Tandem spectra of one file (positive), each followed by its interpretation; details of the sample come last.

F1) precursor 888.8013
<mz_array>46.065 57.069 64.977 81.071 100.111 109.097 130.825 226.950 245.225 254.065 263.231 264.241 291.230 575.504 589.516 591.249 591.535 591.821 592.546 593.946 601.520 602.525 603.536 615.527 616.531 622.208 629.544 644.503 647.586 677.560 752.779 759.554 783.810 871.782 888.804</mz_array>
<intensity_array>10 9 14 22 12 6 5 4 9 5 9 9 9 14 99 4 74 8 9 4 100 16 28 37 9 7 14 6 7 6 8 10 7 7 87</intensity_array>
<assignment>"" "C4H9+" "" "" "" "" "" "" "C18H29+" "" "" "" "" "C37H67O4+" "C38H69O4+" "" "C38H71O4+" "" "" "" "C39H69O4+" "" "" "" "" "" "" "" "" "" "" "" "" "" "C56H106NO6+ (precursor)"</assignment>
Best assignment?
Composition C56H106NO6+; not identified further. Likely class: Glycerolipids.

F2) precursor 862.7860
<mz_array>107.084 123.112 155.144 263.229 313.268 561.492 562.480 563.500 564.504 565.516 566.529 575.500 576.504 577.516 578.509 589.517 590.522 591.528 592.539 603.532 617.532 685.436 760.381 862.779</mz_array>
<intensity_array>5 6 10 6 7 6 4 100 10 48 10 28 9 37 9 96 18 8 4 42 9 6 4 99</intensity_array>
<assignment>"C8H11+" "" "" "" "" "" "C35H64NO4+" "C36H67O4+" "" "C36H69O4+" "" "C37H67O4+" "" "C37H69O4+" "" "C38H69O4+" "" "" "" "C39H71O4+" "" "" "" "C54H104NO6+ (precursor)"</assignment>
What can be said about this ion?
[M+NH4]+ of TG 51:2, C54H100O6 (rule-based lipid annotation).

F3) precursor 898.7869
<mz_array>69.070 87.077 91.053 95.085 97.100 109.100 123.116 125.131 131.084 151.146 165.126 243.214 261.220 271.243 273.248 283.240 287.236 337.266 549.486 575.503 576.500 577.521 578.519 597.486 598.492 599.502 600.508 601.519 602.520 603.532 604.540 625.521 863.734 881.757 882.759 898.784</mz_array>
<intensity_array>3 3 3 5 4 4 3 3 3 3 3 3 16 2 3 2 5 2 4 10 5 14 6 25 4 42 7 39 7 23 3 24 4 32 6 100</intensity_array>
<assignment>"C5H9+" "" "" "C7H11+" "C7H13+" "" "C9H15+" "" "C10H11+" "" "C11H17O+" "" "C18H29O+" "" "" "" "C20H31O+" "" "C35H65O4+" "C37H67O4+" "" "C40H67NO+•" "" "C39H65O4+" "" "C39H67O4+" "" "C39H69O4+" "" "C39H71O4+" "" "" "" "C57H101O6+ (loss of NH3)" "" "C57H104NO6+ (precursor)"</assignment>
Annotation?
Composition C57H104NO6+; not identified further. Likely class: Glycerolipids.

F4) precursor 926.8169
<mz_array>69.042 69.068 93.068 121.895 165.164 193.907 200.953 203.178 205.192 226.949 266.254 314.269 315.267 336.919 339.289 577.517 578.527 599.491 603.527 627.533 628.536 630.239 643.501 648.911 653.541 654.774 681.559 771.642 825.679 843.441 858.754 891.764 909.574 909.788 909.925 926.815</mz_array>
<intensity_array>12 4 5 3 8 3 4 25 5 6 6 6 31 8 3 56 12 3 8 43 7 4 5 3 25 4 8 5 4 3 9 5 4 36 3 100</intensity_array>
<assignment>"" "" "" "" "C12H21+" "" "" "" "" "" "" "C18H36NO3+" "C22H35O+" "" "C21H39O3+" "C37H69O4+" "C40H68NO+" "" "" "C41H71O4+" "" "" "" "" "" "" "" "" "" "" "C54H100NO6+ (loss of C5H8)" "" "" "C59H105O6+ (loss of NH3)" "" "C59H108NO6+ (precursor)"</assignment>
Identity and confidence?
Composition C59H108NO6+; not identified further. Likely class: Glycerolipids.

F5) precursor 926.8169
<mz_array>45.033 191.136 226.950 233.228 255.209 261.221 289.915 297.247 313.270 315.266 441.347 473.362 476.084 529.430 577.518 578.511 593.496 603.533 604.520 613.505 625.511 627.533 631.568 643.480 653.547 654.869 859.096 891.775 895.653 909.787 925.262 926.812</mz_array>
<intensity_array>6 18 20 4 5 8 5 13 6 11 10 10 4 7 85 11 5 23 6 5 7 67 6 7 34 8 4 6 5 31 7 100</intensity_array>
<assignment>"C2H5O+" "" "" "" "C19H27+" "C18H29O+" "" "" "" "C22H35O+" "" "C30H49O4+" "" "" "C37H69O4+" "C36H68NO4+" "" "C39H71O4+" "" "" "" "C41H71O4+" "" "" "C43H73O4+" "" "" "C59H103O5+ (loss of H2O + NH3)" "" "C59H105O6+ (loss of NH3)" "" "C59H108NO6+ (precursor)"</assignment>
Identity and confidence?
Level 3: TG 56:5 | C59H104O6 | [M+NH4]+.

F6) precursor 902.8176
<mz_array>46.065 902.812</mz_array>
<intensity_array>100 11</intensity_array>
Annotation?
Composition C57H108NO6+; not identified further.

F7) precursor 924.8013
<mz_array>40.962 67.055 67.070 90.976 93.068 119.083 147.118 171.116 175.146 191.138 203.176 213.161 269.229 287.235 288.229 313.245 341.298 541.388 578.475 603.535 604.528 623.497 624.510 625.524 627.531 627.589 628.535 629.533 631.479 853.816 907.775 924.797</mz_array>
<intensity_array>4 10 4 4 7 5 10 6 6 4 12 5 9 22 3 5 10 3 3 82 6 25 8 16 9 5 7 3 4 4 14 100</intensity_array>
<assignment>"" "C5H7+" "" "" "" "" "" "C13H15+" "" "" "" "" "" "C20H31O+" "" "" "" "C34H53O5+" "C35H64NO5+" "C39H71O4+" "C38H70NO4+" "" "C41H68O4+•" "" "C41H71O4+" "C39H79O5+" "" "" "" "" "C59H103O6+ (loss of NH3)" "C59H106NO6+ (precursor)"</assignment>
What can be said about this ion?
Ion C59H106NO6+, likely [M+NH4]+ of C59H102O6; structure open.

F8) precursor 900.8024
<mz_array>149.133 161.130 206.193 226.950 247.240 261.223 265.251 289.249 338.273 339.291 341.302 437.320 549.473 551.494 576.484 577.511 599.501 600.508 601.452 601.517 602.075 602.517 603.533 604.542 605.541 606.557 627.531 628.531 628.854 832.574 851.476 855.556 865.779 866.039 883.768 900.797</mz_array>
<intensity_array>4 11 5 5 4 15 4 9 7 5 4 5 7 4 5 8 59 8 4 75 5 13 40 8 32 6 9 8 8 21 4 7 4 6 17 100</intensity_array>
<assignment>"C11H17+" "" "" "" "" "" "C18H33O+" "" "" "" "" "C33H41+" "" "" "" "" "C39H67O4+" "C39H68O4+•" "" "C39H69O4+" "" "" "C39H71O4+" "C39H72O4+•" "" "" "C41H71O4+" "C40H70NO4+" "" "" "" "" "" "" "" "C57H106NO6+ (precursor)"</assignment>
What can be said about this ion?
triacylglycerol; TG 54:4; C57H102O6; [M+NH4]+.

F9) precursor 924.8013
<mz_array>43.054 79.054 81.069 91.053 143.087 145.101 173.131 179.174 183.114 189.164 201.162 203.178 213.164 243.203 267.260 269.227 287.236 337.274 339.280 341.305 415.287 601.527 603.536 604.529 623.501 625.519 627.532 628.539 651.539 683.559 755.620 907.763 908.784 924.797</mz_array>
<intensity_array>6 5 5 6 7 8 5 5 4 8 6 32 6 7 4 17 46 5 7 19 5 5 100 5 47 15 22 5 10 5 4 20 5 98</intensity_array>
<assignment>"C3H7+" "C6H7+" "C6H9+" "C7H7+" "" "C11H13+" "C13H17+" "" "" "" "" "" "C16H21+" "" "" "C20H29+" "C20H31O+" "C21H37O3+" "" "C21H41O3+" "" "" "C42H69NO+•" "C38H70NO4+" "C41H67O4+" "C41H69O4+" "C41H71O4+" "" "" "C44H75O5+" "" "" "" "C59H106NO6+ (precursor)"</assignment>
What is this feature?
Composition C59H106NO6+; not identified further.

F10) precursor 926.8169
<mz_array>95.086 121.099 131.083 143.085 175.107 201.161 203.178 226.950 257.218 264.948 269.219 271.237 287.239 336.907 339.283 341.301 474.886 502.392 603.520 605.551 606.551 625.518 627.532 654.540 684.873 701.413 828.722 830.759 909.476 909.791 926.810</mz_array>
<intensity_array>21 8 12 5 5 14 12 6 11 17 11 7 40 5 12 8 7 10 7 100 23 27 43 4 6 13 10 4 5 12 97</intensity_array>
<assignment>"" "" "" "C11H11+" "" "" "" "" "" "" "" "" "" "" "" "" "" "" "" "C39H73O4+" "" "C41H69O4+" "C41H71O4+" "" "" "" "C56H94NO3+ (loss of C3H14O3)" "C53H100NO5+ (loss of C6H8O)" "" "C59H105O6+ (loss of NH3)" "C59H108NO6+ (precursor)"</assignment>
Best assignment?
Lipid: TG 56:5 (C59H104O6, [M+NH4]+). Sum composition; the individual chains are not resolved.

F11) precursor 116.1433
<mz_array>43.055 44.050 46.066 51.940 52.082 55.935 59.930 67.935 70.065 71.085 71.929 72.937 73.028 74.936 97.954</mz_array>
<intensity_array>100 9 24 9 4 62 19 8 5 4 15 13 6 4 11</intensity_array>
<assignment>"C3H7+ (loss of C4H11N)" "C2H6N+ (loss of C5H12)" "C2H8N+ (loss of C5H10)" "" "" "" "" "" "" "C5H11+ (loss of C2H7N)" "" "" "" "" ""</assignment>
Which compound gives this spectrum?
Ion C7H18N+, likely [M+H]+ of C7H17N; structure open. Likely class: Organonitrogen compounds.
Chance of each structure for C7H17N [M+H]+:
N,N-dimethylpentan-1-amine, CCCCCN(C)C (0.10)
not listed (0.90)

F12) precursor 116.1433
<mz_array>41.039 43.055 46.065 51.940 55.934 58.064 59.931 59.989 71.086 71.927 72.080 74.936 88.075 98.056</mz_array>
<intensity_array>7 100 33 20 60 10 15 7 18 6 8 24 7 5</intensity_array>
<assignment>"C3H5+ (loss of C4H13N)" "C3H7+ (loss of C4H11N)" "C2H8N+ (loss of C5H10)" "" "" "" "" "" "C5H11+ (loss of C2H7N)" "" "C4H10N+ (loss of C3H8)" "" "" ""</assignment>
What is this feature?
Ion C7H18N+, likely [M+H]+ of C7H17N; structure open. Likely class: Organonitrogen compounds.
Chance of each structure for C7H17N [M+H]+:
N,N-dimethylpentan-1-amine, CCCCCN(C)C (0.10)
not listed (0.90)

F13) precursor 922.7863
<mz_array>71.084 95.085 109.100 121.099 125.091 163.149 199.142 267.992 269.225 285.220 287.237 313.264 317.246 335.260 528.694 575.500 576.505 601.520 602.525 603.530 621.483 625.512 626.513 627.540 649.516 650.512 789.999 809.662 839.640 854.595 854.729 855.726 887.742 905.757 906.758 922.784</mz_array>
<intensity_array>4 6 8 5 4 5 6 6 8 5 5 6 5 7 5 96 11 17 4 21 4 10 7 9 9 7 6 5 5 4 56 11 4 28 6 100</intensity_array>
<assignment>"C5H11+" "C7H11+" "" "" "" "" "" "" "C20H29+" "C20H29O+" "C20H31O+" "" "C21H33O2+" "" "" "C37H67O4+" "" "C39H69O4+" "" "" "" "" "C40H68NO4+" "" "C43H69O4+" "C42H68NO4+" "" "C52H89O6+ (loss of C7H15N)" "" "" "" "C54H97NO6+•" "" "C59H101O6+ (loss of NH3)" "" "C59H104NO6+ (precursor)"</assignment>
What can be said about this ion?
Ion C59H104NO6+, likely [M+NH4]+ of C59H100O6; structure open.

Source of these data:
Organism: Homo sapiens
Acquired on: 6545 Q-TOF LC/MS
Dataset: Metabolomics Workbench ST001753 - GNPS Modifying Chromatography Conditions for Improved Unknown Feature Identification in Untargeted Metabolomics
